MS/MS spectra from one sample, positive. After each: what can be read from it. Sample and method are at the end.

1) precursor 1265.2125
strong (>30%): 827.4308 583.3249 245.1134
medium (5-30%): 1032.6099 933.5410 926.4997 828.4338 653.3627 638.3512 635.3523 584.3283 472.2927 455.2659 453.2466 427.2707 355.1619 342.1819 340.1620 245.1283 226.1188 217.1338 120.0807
No annotation. RT = 452 s

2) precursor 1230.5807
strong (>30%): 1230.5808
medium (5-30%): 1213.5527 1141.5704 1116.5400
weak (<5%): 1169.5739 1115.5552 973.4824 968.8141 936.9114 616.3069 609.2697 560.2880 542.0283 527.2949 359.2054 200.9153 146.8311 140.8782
No confident match or formula. RT = 459 s

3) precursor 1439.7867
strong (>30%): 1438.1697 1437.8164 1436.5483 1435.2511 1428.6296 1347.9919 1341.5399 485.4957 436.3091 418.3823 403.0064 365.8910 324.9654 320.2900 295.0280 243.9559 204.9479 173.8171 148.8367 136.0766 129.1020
Unassigned. RT = 487 s

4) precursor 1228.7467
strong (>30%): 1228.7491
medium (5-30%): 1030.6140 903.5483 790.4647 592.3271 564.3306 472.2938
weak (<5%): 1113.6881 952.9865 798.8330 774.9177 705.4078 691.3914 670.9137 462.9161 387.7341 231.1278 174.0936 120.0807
Unassigned. RT = 496 s

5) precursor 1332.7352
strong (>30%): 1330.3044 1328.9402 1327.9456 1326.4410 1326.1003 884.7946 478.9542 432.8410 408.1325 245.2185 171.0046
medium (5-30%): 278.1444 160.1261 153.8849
No confident match or formula. RT = 492 s

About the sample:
Organism: Bifidobacterium longum
Mass spectrometer: Orbitrap Fusion Lumos
Study design: Bifidobacterium longum was grown for 8 hours with or without a bile salt hydrolase inhibitor (GR-7) and with cholic acid and deoxycholic acid. The study examines how inhibiting bile salt hydrolase changes the metabolome, with media and blank controls.
Preparation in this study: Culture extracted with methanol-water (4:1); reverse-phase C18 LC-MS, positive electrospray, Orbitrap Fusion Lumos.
This injection: material: culture; time: 8 hours; extract: methanol-water (4:1); treatment: cholic acid and deoxycholic acid without GR-7; method: C18 reverse phase, positive ESI, Orbitrap Fusion Lumos
Project: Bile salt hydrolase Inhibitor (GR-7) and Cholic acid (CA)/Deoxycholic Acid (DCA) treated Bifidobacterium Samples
Tags: Bifidobacterium, Bile Acids, GR-7
